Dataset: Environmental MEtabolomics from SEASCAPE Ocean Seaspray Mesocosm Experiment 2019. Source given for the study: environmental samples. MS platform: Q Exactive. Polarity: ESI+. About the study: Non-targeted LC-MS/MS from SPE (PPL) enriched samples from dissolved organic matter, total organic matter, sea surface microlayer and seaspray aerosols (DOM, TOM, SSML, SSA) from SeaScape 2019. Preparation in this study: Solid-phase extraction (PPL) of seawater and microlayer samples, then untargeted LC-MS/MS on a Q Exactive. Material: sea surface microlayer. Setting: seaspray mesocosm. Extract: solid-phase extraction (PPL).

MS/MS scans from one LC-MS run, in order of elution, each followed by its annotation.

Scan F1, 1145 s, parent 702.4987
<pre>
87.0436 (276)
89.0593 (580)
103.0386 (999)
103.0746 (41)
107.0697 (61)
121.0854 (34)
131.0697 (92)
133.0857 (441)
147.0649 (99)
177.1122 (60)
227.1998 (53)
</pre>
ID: Likely formula C34H68O13 ([M+NH4]+, ion C34H72NO13+). Likely class: Carboxylic acids and derivatives.
Assigned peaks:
87.0436: C4H7O2+
89.0593: C4H9O2+
103.0386: C4H7O3+
103.0746: C5H11O2+
107.0697: C4H11O3+
131.0697: C6H11O3+
133.0857: C6H13O3+
147.0649: C6H11O4+
177.1122: C8H17O4+
227.1998: C14H27O2+

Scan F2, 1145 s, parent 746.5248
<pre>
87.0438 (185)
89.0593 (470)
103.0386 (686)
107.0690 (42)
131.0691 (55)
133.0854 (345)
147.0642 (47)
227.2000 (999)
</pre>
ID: Likely formula C36H72O14 ([M+NH4]+, ion C36H76NO14+).
Structure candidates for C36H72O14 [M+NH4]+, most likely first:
CCCCCCCCCCCC(=O)OCCOCCOCCOCCOCCOCCOCCOCCOCCOCCOCCOCCO, p=30%
not listed, p=70%
Assigned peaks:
87.0438: C4H7O2+
89.0593: C4H9O2+
103.0386: C4H7O3+
107.0690: C4H11O3+
131.0691: C6H11O3+
133.0854: C6H13O3+
147.0642: C6H11O4+
227.2000: C14H27O2+

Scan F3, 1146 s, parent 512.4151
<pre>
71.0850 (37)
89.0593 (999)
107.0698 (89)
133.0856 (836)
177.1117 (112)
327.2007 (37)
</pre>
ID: Likely formula C26H54O8 ([M+NH4]+, ion C26H58NO8+). Likely class: Organooxygen compounds.
Structure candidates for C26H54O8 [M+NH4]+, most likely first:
Dodecylheptaglycol, CCCCCCCCCCCCOCCOCCOCCOCCOCCOCCOCCO, p=32%
CCCCCCCCCCC(C)OCCOCCOCCOCCOCCOCCOCCO (in silico), p=4%
not listed, p=64%
Assigned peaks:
89.0593: C4H9O2+
107.0698: C4H11O3+
133.0856: C6H13O3+
177.1117: C8H17O4+

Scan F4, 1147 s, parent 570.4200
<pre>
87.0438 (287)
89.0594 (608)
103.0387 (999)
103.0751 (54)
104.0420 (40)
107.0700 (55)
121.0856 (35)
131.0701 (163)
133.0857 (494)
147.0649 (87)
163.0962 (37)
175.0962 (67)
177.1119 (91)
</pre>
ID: Likely formula C28H56O10 ([M+NH4]+, ion C28H60NO10+). Likely class: Carboxylic acids and derivatives.
Structure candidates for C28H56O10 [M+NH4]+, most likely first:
CCCCCCCCCCCCOC(=O)COCCOCCOCCOCCOCCOCCOCCO (in silico), p=12%
CCCCCCCCCCCCOCCOCCOCCOCCOCCOCCOCCOCC(=O)O, p=5%
not listed, p=83%
Assigned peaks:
87.0438: C4H7O2+
89.0594: C4H9O2+
103.0387: C4H7O3+
103.0751: C5H11O2+
107.0700: C4H11O3+
131.0701: C6H11O3+
133.0857: C6H13O3+
147.0649: C6H11O4+
175.0962: C8H15O4+
177.1119: C8H17O4+

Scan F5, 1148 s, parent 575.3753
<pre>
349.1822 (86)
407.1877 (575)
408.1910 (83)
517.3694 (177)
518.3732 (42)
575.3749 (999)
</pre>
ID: Likely formula C28H56O10 ([M+Na]+, ion C28H56NaO10+). Likely class: Carboxylic acids and derivatives.
Structure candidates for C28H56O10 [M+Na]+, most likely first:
CCCCCCCCCCCCOCCOCCOCCOCCOCCOCCOCCOCC(=O)O, p=45%
CCCCCCCCCCCCOC(=O)COCCOCCOCCOCCOCCOCCOCCO (in silico), p=5%
not listed, p=50%
Assigned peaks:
349.1822: C14H30NaO8+
407.1877: C16H32NaO10+
517.3694: C26H54NaO8+ loss of C2H2O2
575.3749: C28H56NaO10+ precursor

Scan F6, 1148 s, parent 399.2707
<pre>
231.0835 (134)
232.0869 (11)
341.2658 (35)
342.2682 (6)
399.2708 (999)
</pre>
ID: Likely formula C20H40O6 ([M+Na]+, ion C20H40NaO6+). Likely class: Carboxylic acids and derivatives.
Structure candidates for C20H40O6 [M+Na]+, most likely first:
2-[2-[2-(2-dodecoxyethoxy)ethoxy]ethoxy]acetic acid, CCCCCCCCCCCCOCCOCCOCCOCC(=O)O, p=12%
not listed, p=88%
Assigned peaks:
231.0835: C8H16NaO6+
341.2658: C18H38NaO4+ loss of C2H2O2
399.2708: C20H40NaO6+ precursor

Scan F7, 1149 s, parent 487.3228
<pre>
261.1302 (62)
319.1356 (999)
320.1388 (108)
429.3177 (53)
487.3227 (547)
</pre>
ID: Likely formula C24H48O8 ([M+Na]+, ion C24H48NaO8+).
Structure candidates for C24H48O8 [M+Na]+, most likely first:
3,6,9,12,15,18-Hexaoxatriacontanoic acid, CCCCCCCCCCCCOCCOCCOCCOCCOCCOCC(=O)O, p=12%
CCCCCCCCCCCCOC(=O)COCCOCCOCCOCCOCCO (in silico), p=5%
not listed, p=83%
Assigned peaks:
261.1302: C10H22NaO6+
319.1356: C12H24NaO8+
429.3177: C22H46NaO6+ loss of C2H2O2
487.3227: C24H48NaO8+ precursor

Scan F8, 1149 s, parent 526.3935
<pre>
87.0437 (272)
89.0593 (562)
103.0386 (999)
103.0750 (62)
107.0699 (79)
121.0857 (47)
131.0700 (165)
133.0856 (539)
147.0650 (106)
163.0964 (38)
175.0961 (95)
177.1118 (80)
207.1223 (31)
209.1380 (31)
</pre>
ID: Likely formula C26H52O9 ([M+NH4]+, ion C26H56NO9+). Likely class: Carboxylic acids and derivatives.
Structure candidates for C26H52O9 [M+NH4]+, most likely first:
CCCCCCCCCCCCOC(=O)COCCOCCOCCOCCOCCOCCO (in silico), p=12%
not listed, p=88%
Assigned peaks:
87.0437: C4H7O2+
89.0593: C4H9O2+
103.0386: C4H7O3+
103.0750: C5H11O2+
107.0699: C4H11O3+
121.0857: C5H13O3+
131.0700: C6H11O3+
133.0856: C6H13O3+
147.0650: C6H11O4+
175.0961: C8H15O4+
177.1118: C8H17O4+

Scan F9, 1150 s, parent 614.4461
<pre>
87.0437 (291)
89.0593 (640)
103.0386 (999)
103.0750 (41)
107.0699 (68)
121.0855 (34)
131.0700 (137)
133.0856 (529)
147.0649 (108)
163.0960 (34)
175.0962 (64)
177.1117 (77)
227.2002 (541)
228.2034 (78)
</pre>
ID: Likely formula C30H60O11 ([M+NH4]+, ion C30H64NO11+). Likely class: Carboxylic acids and derivatives.
Structure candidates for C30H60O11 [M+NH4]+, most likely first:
CCCCCCCCCCCCOCCOCCOCCOCCOCCOCCOCCOCCOCC(=O)O, p=10%
CCCCCCCCOCCOCCOCCOCCOCCOCCOCCOCCOCC(=O)OC(C)(C)C, p=8%
not listed, p=82%
Assigned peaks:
87.0437: C4H7O2+
89.0593: C4H9O2+
103.0386: C4H7O3+
103.0750: C5H11O2+
107.0699: C4H11O3+
131.0700: C6H11O3+
133.0856: C6H13O3+
147.0649: C6H11O4+
175.0962: C8H15O4+
177.1117: C8H17O4+
227.2002: C14H27O2+

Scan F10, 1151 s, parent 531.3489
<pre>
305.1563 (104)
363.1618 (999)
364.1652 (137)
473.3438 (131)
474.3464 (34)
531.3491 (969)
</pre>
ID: Likely formula C26H52O9 ([M+Na]+, ion C26H52NaO9+).
Assigned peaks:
305.1563: C12H26NaO7+
363.1618: C14H28NaO9+
473.3438: C24H50NaO7+ loss of C2H2O2
531.3491: C26H52NaO9+ precursor

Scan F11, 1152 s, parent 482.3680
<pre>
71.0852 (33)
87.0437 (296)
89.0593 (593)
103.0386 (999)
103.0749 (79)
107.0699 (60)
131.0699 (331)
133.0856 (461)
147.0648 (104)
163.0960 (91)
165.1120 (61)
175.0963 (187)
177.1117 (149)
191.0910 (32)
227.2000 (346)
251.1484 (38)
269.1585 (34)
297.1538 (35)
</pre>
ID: Likely formula C24H48O8 ([M+NH4]+, ion C24H52NO8+).
Structure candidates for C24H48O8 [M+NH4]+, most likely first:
CCCCCCCCCCCC(=O)OCCOCCOCCOCCOCCOCCO, p=12%
CCCCCCCCCCCCOC(=O)COCCOCCOCCOCCOCCO (in silico), p=3%
not listed, p=85%
Assigned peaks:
87.0437: C4H7O2+
89.0593: C4H9O2+
103.0386: C4H7O3+
103.0749: C5H11O2+
107.0699: C4H11O3+
131.0699: C6H11O3+
133.0856: C6H13O3+
147.0648: C6H11O4+
163.0960: C7H15O4+
165.1120: C7H17O4+
175.0963: C8H15O4+
177.1117: C8H17O4+
227.2000: C14H27O2+

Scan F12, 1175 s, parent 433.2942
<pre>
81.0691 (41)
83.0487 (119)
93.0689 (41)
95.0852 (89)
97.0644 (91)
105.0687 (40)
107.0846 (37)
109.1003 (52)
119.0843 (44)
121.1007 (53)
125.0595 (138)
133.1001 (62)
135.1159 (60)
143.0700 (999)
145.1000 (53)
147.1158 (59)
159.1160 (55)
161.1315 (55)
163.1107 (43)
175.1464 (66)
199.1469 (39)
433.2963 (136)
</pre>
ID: Ion formula C26H41O5+; adduct and structure open.
Assigned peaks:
81.0691: C6H9+
83.0487: C5H7O+
93.0689: C7H9+
95.0852: C7H11+
97.0644: C6H9O+
105.0687: C8H9+
109.1003: C8H13+
119.0843: C9H11+
121.1007: C9H13+
125.0595: C7H9O2+
133.1001: C10H13+
135.1159: C10H15+
143.0700: C7H11O3+
145.1000: C11H13+
147.1158: C11H15+
159.1160: C12H15+
161.1315: C12H17+
163.1107: C11H15O+
433.2963: C26H41O5+ precursor
